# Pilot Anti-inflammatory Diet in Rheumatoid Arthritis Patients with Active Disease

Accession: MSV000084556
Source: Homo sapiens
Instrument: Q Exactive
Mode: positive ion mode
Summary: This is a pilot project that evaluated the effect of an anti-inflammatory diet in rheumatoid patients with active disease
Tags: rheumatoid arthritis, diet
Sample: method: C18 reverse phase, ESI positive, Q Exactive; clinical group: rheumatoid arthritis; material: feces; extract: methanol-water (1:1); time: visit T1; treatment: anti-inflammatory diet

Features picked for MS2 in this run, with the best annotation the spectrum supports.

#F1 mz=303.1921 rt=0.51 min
very strong, >50%: 84.081 [C5H10N+]; 214.144 [C11H20NO3+ (loss of C3H7NO2)]; 250.144 [C14H20NO3+ (loss of 2 H2O + NH3)] | strong, 20-50%: 70.066 [C4H8N+]; 72.082 [C4H10N+]; 86.097 [C5H12N+]; 96.045 [C5H6NO+]; 110.072; 129.102 [C6H13N2O+]; 154.123 [C9H16NO+]; 196.133 [C11H18NO2+]; 249.160 [C14H21N2O2+ (loss of 3 H2O)]; 285.181 [C14H25N2O4+ (loss of H2O)]; 303.192 [C14H27N2O5+ precursor]
Call: Composition C14H27N2O5+; not identified further.

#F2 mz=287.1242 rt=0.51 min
very strong, >50%: 84.081 [C5H10N+]; 86.097 [C5H12N+] | strong, 20-50%: 70.066 [C4H8N+]; 72.082 [C4H10N+]; 129.103 [C6H13N2O+]; 130.087 [C6H12NO2+] | medium, 5-20%: 110.072; 116.071 [C5H10NO2+]; 140.071 [C7H10NO2+]; 142.087 [C7H12NO2+]; 144.102 [C7H14NO2+]; 217.155; 241.117; 269.113 [C12H17N2O5+ (loss of H2O)]
Call: Ion formula probably C12H19N2O6+.

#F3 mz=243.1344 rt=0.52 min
very strong, >50%: 86.097 [C5H12N+]; 197.129 [C10H17N2O2+ (loss of CH2O2)]; 243.134 [C11H19N2O4+ precursor] | strong, 20-50%: 84.045 [C4H6NO+]; 84.081 [C5H10N+]; 129.066 [C5H9N2O2+]; 132.102 [C6H14NO2+] | medium, 5-20%: 70.066 [C4H8N+]; 83.061 [C4H7N2+]; 129.103 [C6H13N2O+]; 141.066 [C6H9N2O2+]; 151.123 [C9H15N2+ (loss of C2H4O4)]; 179.118 [C10H15N2O+ (loss of CH2O2 + H2O)]; 225.123 [C11H17N2O3+ (loss of H2O)]
Call: Composition C11H19N2O4+; not identified further.

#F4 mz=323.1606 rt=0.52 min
very strong, >50%: 84.081 [C5H10N+]; 323.161 [C16H23N2O5+ precursor] | strong, 20-50%: 70.066 [C4H8N+]; 130.087 [C6H12NO2+] | medium, 5-20%: 72.081 [C4H10N+]; 84.045 [C4H6NO+]; 86.097 [C5H12N+]; 110.072; 116.071 [C5H10NO2+]; 129.103 [C6H13N2O+]; 227.103 [C10H15N2O4+ (loss of C6H8O)]; 277.119 [C14H17N2O4+ (loss of C2H6O)]; 305.114; 305.151 [C16H21N2O4+ (loss of H2O)]
Call: Ion formula probably C16H23N2O5+. This ion alone may not settle the call.

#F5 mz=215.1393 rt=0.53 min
very strong, >50%: 72.082 [C4H10N+]; 116.071 [C5H10NO2+ (loss of C5H9NO)] | strong, 20-50%: 70.066 [C4H8N+]; 86.097 [C5H12N+]; 215.139 [C10H19N2O3+ precursor] | medium, 5-20%: 56.050; 74.061 [C3H8NO+]; 84.045 [C4H6NO+]; 84.081 [C5H10N+]; 101.071; 102.055; 112.113; 169.134; 187.144
Call: Formula C10H18N2O3, ion [M+H]+. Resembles Valylproline (CC(C)C(N)C(=O)N1CCCC1C(=O)O) but not peak for peak; possibly an isomer.

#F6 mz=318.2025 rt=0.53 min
very strong, >50%: 86.097 [C5H12N+]; 100.076 [C5H10NO+] | strong, 20-50%: 84.081 [C5H10N+]; 143.118 [C7H15N2O+]; 230.187 [C11H24N3O2+ (loss of C3H4O3)] | medium, 5-20%: 70.066 [C4H8N+]; 72.081 [C4H10N+]; 81.034 [C5H5O+]; 114.092 [C6H12NO+]; 129.103 [C6H13N2O+]; 130.086 [C6H12NO2+]; 148.060 [C5H10NO4+]; 185.165 [C10H21N2O+]; 318.207 [C14H28N3O5+ precursor]
Call: Composition C14H28N3O5+; not identified further.

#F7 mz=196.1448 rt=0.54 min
very strong, >50%: 95.061 [C5H7N2+]; 196.145 [C10H18N3O+ precursor] | strong, 20-50%: 96.045 [C5H6NO+]; 112.087 [C5H10N3+ (loss of C5H8O)] | medium, 5-20%: 57.071 [C4H9+]; 178.134 [C10H16N3+ (loss of H2O)] | weak, <5%: 109.076; 178.086; 181.059
Call: Composition C10H18N3O+; not identified further.

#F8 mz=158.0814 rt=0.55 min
very strong, >50%: 112.076 [C6H10NO+ (loss of CH2O2)]; 158.081 [C7H12NO3+ precursor] | strong, 20-50%: 84.045 [C4H6NO+ (loss of C3H6O2)] | medium, 5-20%: 70.066 [C4H8N+ (loss of C3H4O3)]; 112.112 | weak, <5%: 86.097; 98.061 [C5H8NO+ (loss of C2H4O2)]; 112.022; 130.050; 130.086 [C6H12NO2+ (loss of CO)]
Call: Composition C7H12NO3+; not identified further. Class: Carboxylic acids and derivatives.
Possible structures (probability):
- 2-(ethylamino)pentanedioic acid, CCNC(CCC(=O)O)C(=O)O as [M+H-H2O]+ (10%)
- 1-ethyl-5-oxopyrrolidine-2-carboxylic acid, CCN1C(=O)CCC1C(=O)O as [M+H]+ (6%)
- none of these (84%)

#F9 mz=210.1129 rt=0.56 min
very strong, >50%: 164.107 [C10H14NO+ (loss of CH2O2)]; 210.112 [C11H16NO3+ precursor] | medium, 5-20%: 70.066 [C4H8N+]; 80.050 [C5H6N+]; 84.081 [C5H10N+]; 87.045 [C4H7O2+]; 96.045 [C5H6NO+]; 124.076 [C7H10NO+ (loss of C4H6O2)]; 146.060 [C9H8NO+ (loss of C2H8O2)]; 164.070 [C9H10NO2+ (loss of C2H6O)]; 182.082 [C9H12NO3+ (loss of C2H4)]; 192.066; 192.102 [C11H14NO2+ (loss of H2O)]; 193.133
Call: Composition C11H16NO3+; not identified further.

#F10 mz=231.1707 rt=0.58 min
very strong, >50%: 84.081 [C5H10N+]; 129.103 [C6H13N2O+]; 130.086 [C6H12NO2+] | strong, 20-50%: 147.113 [C6H15N2O2+ (loss of C5H8O)]; 231.171 [C11H23N2O3+ precursor] | medium, 5-20%: 57.071 [C4H9+]; 85.065 [C5H9O+]; 168.138 [C10H18NO+ (loss of CH5NO2)]; 195.149 [C11H19N2O+ (loss of 2 H2O)]; 213.160 [C11H21N2O2+ (loss of H2O)] | weak, <5%: 214.144 [C11H20NO3+ (loss of NH3)]
Call: Ion C11H23N2O3+, likely [M+H]+ of C11H22N2O3; structure open. Class: Carboxylic acids and derivatives.
Possible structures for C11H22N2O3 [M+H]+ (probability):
- 6-amino-2-(3-methylbutanoylamino)hexanoic acid, CC(C)CC(=O)NC(CCCCN)C(=O)O (12%)
- Lys-C5:0, CCCCC(=O)NC(CCCCN)C(=O)O (in silico) (12%)
- 2-amino-6-(pentanoylamino)hexanoic acid, CCCCC(=O)NCCCCC(N)C(=O)O (in silico) (3%)
- none of these (73%)

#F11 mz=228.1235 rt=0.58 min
very strong, >50%: 164.107 [C10H14NO+ (loss of CH2O2 + H2O)]; 182.118 [C10H16NO2+ (loss of CH2O2)]; 228.122 [C11H18NO4+ precursor] | strong, 20-50%: 129.103; 133.032 | medium, 5-20%: 70.066 [C4H8N+]; 74.024 [C2H4NO2+]; 84.081 [C5H10N+]; 86.097 [C5H12N+]; 119.086 [C9H11+]; 147.080 [C10H11O+ (loss of CH7NO3)]; 196.097 [C10H14NO3+ (loss of CH4O)]; 210.077; 210.111
Call: Ion C11H18NO4+, likely [M+H]+ of C11H17NO4; structure open.

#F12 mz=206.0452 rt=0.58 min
very strong, >50%: 108.045 [C6H6NO+ (loss of C4H2O3)]; 206.045 [C10H8NO4+ precursor] | strong, 20-50%: 178.050 [C9H8NO3+ (loss of CO)] | medium, 5-20%: 80.050; 84.081; 146.060; 160.039 [C9H6NO2+ (loss of CH2O2)]; 188.071; 189.074 | weak, <5%: 107.050; 132.045; 136.040; 147.064
Call: Composition C10H8NO4+; not identified further.

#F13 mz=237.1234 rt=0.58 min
very strong, >50%: 84.081 [C5H10N+]; 237.125 [C12H17N2O3+ precursor] | strong, 20-50%: 70.066 [C4H8N+]; 86.097 [C5H12N+]; 108.045 [C6H6NO+]; 120.081 [C8H10N+] | medium, 5-20%: 72.082 [C4H10N+]; 123.055 [C6H7N2O+]; 130.086 [C6H12NO2+]; 148.113 [C10H14N+ (loss of C2H3NO3)]; 175.123 [C11H15N2+ (loss of CH2O3)]; 191.082 [C10H11N2O2+ (loss of C2H6O)]; 192.102 [C11H14NO2+ (loss of CH3NO)]; 219.113 [C12H15N2O2+ (loss of H2O)]
Call: Ion C12H17N2O3+, likely [M+H]+ of C12H16N2O3; structure open.

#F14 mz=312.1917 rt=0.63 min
very strong, >50%: 84.081 [C5H10N+]; 312.193 [C15H26N3O4+ precursor] | strong, 20-50%: 70.066 [C4H8N+]; 86.097 [C5H12N+]; 211.108 [C10H15N2O3+] | medium, 5-20%: 95.061 [C5H7N2+]; 110.072 [C5H8N3+]; 116.071 [C5H10NO2+]; 129.103 [C6H13N2O+]; 130.087 [C6H12NO2+]; 196.145 [C10H18N3O+]; 228.134 [C10H18N3O3+ (loss of C5H8O)]; 266.151 [C13H20N3O3+ (loss of C2H6O)]; 294.184
Call: Ion formula probably C15H26N3O4+.

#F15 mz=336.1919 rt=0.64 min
very strong, >50%: 84.081 [C5H10N+]; 130.086 [C6H12NO2+]; 336.192 [C17H26N3O4+ precursor] | strong, 20-50%: 70.066 [C4H8N+] | medium, 5-20%: 57.071 [C4H9+]; 72.082 [C4H10N+]; 86.097 [C5H12N+]; 102.092 [C5H12NO+]; 123.056 [C6H7N2O+]; 127.087 [C6H11N2O+]; 155.081 [C7H11N2O2+]; 162.055 [C9H8NO2+]; 214.144 [C11H20NO3+]; 318.141
Call: Composition C17H26N3O4+; not identified further.

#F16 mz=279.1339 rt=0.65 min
very strong, >50%: 116.071 [C5H10NO2+]; 136.076 [C8H10NO+]; 279.136 [C14H19N2O4+ precursor] | strong, 20-50%: 70.066 [C4H8N+]; 84.081 [C5H10N+] | medium, 5-20%: 72.082 [C4H10N+]; 86.097 [C5H12N+]; 129.103; 130.087; 149.024 [C8H5O3+]; 233.164; 261.125 | weak, <5%: 119.051; 180.102
Call: Tentative: tyrosyl-proline (C14H18N2O4, [M+H]+), NC(Cc1ccc(O)cc1)C(=O)N1CCCC1C(=O)O, or a close isomer.

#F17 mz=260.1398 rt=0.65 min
very strong, >50%: 95.061 [C5H7N2+]; 112.087 [C5H10N3+]; 260.140 [C14H18N3O2+ precursor] | medium, 5-20%: 84.081 [C5H10N+]; 107.050 [C7H7O+]; 242.128 [C14H16N3O+ (loss of H2O)] | weak, <5%: 86.097 [C5H12N+]; 147.113
Call: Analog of FA 9:4 amide of histamine; mass difference +15.9949, +O. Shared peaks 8, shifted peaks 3. Likely C14H17N3O2, observed as [M+H]+. The formula is firmer than the structure.

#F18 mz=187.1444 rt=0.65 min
very strong, >50%: 86.097 [C5H12N+]; 128.107 [C7H14NO+ (loss of C2H5NO)]; 145.134 [C7H17N2O+ (loss of C2H2O)] | strong, 20-50%: 187.144 [C9H19N2O2+ precursor] | medium, 5-20%: 72.045 [C3H6NO+] | weak, <5%: 169.134 [C9H17N2O+ (loss of H2O)]
Call: Level 2: N-(5-acetamidopentyl)acetamide | C9H18N2O2 | [M+H]+ | CC(=O)NCCCCCNC(C)=O

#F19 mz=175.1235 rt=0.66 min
very strong, >50%: 175.123 [C11H15N2+ precursor] | strong, 20-50%: 148.112 [C10H14N+ (loss of HCN)] | medium, 5-20%: 94.066 [C6H8N+ (loss of C5H7N)]; 158.097 [C11H12N+ (loss of NH3)] | weak, <5%: 60.057; 70.066 [C4H8N+]; 84.082 [C5H10N+ (loss of C6H5N)]; 96.069; 112.076; 116.071; 132.081 [C9H10N+ (loss of C2H5N)]; 134.096 [C9H12N+ (loss of C2H3N)]; 143.073; 160.100
Call: Ion C11H15N2+, likely [M+H]+ of C11H14N2; structure open.

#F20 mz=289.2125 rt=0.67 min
very strong, >50%: 84.081 [C5H10N+]; 289.212 [C14H29N2O4+ precursor] | strong, 20-50%: 130.087 [C6H12NO2+]; 144.102 [C7H14NO2+]; 271.201 [C14H27N2O3+ (loss of H2O)] | medium, 5-20%: 70.066 [C4H8N+]; 72.081 [C4H10N+]; 86.097 [C5H12N+]; 98.097 [C6H12N+]; 129.102 [C6H13N2O+]; 156.138 [C9H18NO+]; 201.160 [C10H21N2O2+ (loss of C4H8O2)]; 219.170 [C10H23N2O3+ (loss of C4H6O)]; 243.170 [C12H23N2O3+ (loss of C2H6O)]
Call: Ion C14H29N2O4+, likely [M+H]+ of C14H28N2O4; structure open.
Possible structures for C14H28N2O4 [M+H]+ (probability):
- CCCCCC(O)CC(=O)NC(CCCCN)C(=O)O (in silico) (6%)
- CCCC(=O)NC(CCCCNC(O)CCC)C(=O)O (in silico) (4%)
- none of these (90%)

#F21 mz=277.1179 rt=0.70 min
very strong, >50%: 277.119 [C14H17N2O4+ precursor] | strong, 20-50%: 84.082 [C5H10N+]; 231.113 [C13H15N2O2+ (loss of CH2O2)] | medium, 5-20%: 70.066 [C4H8N+]; 80.050 [C5H6N+]; 86.097 [C5H12N+]; 100.076 [C5H10NO+]; 114.055 [C5H8NO2+]; 116.071 [C5H10NO2+]; 118.087 [C5H12NO2+]; 130.087 [C6H12NO2+]; 176.070 [C10H10NO2+]; 185.108 [C12H13N2+ (loss of C2H4O4)]; 231.079
Call: Ion formula probably C14H17N2O4+.

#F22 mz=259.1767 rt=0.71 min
very strong, >50%: 259.177 [C11H23N4O3+ precursor] | strong, 20-50%: 158.093 [C6H12N3O2+]; 175.119 [C6H15N4O2+ (loss of C5H8O)]; 200.128 [C10H18NO3+ (loss of CH5N3)] | medium, 5-20%: 60.056; 70.066 [C4H8N+]; 84.081; 112.087 [C5H10N3+]; 113.071 [C5H9N2O+]; 115.087 [C5H11N2O+]; 116.071 [C5H10NO2+]; 199.144 [C10H19N2O2+ (loss of CH4N2O)]; 242.150 [C11H20N3O3+ (loss of NH3)] | weak, <5%: 72.081 [C4H10N+]
Call: [M+H]+ of Arg-C5:0 (C11H22N4O3); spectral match. CCCCC(=O)NC(CCCNC(=N)N)C(=O)O

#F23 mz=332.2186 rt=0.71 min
very strong, >50%: 86.097 [C5H12N+] | strong, 20-50%: 72.082 [C4H10N+]; 84.081 [C5H10N+]; 130.086 [C6H12NO2+]; 185.165 [C10H21N2O+] | medium, 5-20%: 70.066 [C4H8N+]; 84.045 [C4H6NO+]; 116.071 [C5H10NO2+]; 147.113 [C6H15N2O2+]; 186.113 [C9H16NO3+]; 199.180 [C11H23N2O+]; 213.161 [C11H21N2O2+]; 309.157; 332.219 [C15H30N3O5+ precursor]
Call: Ion C15H30N3O5+, likely [M+H]+ of C15H29N3O5; structure open.

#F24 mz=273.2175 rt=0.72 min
very strong, >50%: 273.218 [C14H29N2O3+ precursor] | strong, 20-50%: 84.081 [C5H10N+]; 130.087 [C6H12NO2+] | medium, 5-20%: 70.066 [C4H8N+]; 86.097 [C5H12N+]; 115.087 [C5H11N2O+]; 185.129 [C9H17N2O2+ (loss of C5H12O)]; 186.113 [C9H16NO3+ (loss of C5H13N)]; 214.144 [C11H20NO3+ (loss of C3H9N)] | weak, <5%: 60.082 [C3H10N+]; 116.071 [C5H10NO2+]; 129.066 [C5H9N2O2+]; 129.103 [C6H13N2O+]; 189.160 [C9H21N2O2+ (loss of C5H8O)]
Call: Composition C14H29N2O3+; not identified further.

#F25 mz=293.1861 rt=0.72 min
very strong, >50%: 293.187 [C16H25N2O3+ precursor] | strong, 20-50%: 70.066 [C4H8N+]; 84.081 [C5H10N+]; 130.087 [C6H12NO2+] | medium, 5-20%: 86.097 [C5H12N+]; 94.066 [C6H8N+]; 96.045 [C5H6NO+]; 108.081 [C7H10N+]; 112.087; 114.055 [C5H8NO2+]; 160.061 | weak, <5%: 116.071 [C5H10NO2+]; 132.066 [C5H10NO3+]; 223.145 [C12H19N2O2+ (loss of C4H6O)]
Call: Composition C16H25N2O3+; not identified further.

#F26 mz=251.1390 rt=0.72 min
very strong, >50%: 251.140 [C13H19N2O3+ precursor] | strong, 20-50%: 80.050 [C5H6N+] | medium, 5-20%: 69.071 [C5H9+]; 70.066 [C4H8N+]; 72.082 [C4H10N+]; 84.082 [C5H10N+]; 86.097 [C5H12N+]; 233.093 | weak, <5%: 76.040 [C2H6NO2+]; 84.045 [C4H6NO+]; 88.040 [C3H6NO2+]; 130.087 [C6H12NO2+]; 164.073; 205.134 [C12H17N2O+ (loss of CH2O2)]
Call: Composition C13H19N2O3+; not identified further.
Possible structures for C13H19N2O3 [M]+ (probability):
- O=C(O)CNC(=O)CCCCC[n+]1ccccc1 (in silico) (17%)
- none of these (83%)

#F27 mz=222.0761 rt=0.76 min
very strong, >50%: 134.060 [C8H8NO+ (loss of C3H4O3)]; 176.071 [C10H10NO2+ (loss of CH2O2)]; 194.081 [C10H12NO3+ (loss of CO)]; 222.076 [C11H12NO4+ precursor] | strong, 20-50%: 84.081; 87.045 [C4H7O2+]; 109.029 [C6H5O2+]; 176.107; 204.077 | medium, 5-20%: 72.082; 108.045 [C6H6NO+]; 119.049 [C8H7O+]; 124.040 [C6H6NO2+ (loss of C5H6O2)]; 148.076 [C9H10NO+ (loss of C2H2O3)]
Call: Composition C11H12NO4+; not identified further.

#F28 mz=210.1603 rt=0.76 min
very strong, >50%: 109.076 [C6H9N2+]; 210.160 [C11H20N3O+ precursor] | strong, 20-50%: 126.103 [C6H12N3+ (loss of C5H8O)] | medium, 5-20%: 192.150 [C11H18N3+ (loss of H2O)] | weak, <5%: 164.071
Call: Level 3: related to the [M+H]+ ion of a known compound, CCCCC(=O)NCCc1c[nH]cn1, with +CH2 (+14.0157 Da). 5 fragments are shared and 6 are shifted. Formula C11H19N3O, [M+H]+. Reads as one more CH2 (methylated form or homolog). The link is tentative.

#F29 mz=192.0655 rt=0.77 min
very strong, >50%: 192.066 [C10H10NO3+ precursor] | medium, 5-20%: 146.060 [C9H8NO+ (loss of CH2O2)]; 147.068 [C9H9NO+•]; 148.076 [C9H10NO+ (loss of CO2)] | weak, <5%: 84.081; 118.066 [C8H8N+ (loss of C2H2O3)]; 120.081 [C8H10N+ (loss of C2O3)]; 130.065 [C9H8N+ (loss of CH2O3)]; 133.053; 146.027; 146.096; 164.071 [C9H10NO2+ (loss of CO)]; 164.108; 174.055 [C10H8NO2+ (loss of H2O)]
Call: Ion C10H10NO3+, likely [M+H]+ of C10H9NO3; structure open.

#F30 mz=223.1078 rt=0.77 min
very strong, >50%: 120.081 [C8H10N+]; 166.086 [C9H12NO2+ (loss of C2H3NO)] | medium, 5-20%: 84.081 [C5H10N+]; 137.108; 146.064; 163.039 [C9H7O3+ (loss of C2H8N2)]; 177.102 [C10H13N2O+ (loss of CH2O2)]; 205.098 [C11H13N2O2+ (loss of H2O)]; 206.117; 223.112 | weak, <5%: 70.066 [C4H8N+]; 87.045 [C4H7O2+]; 139.039; 149.060 [C9H9O2+ (loss of C2H6N2O)]
Call: Tentative: Glycyl-L-phenylalanine (C11H14N2O3, [M+H]+), NCC(=O)NC(Cc1ccccc1)C(=O)O, or a close isomer.
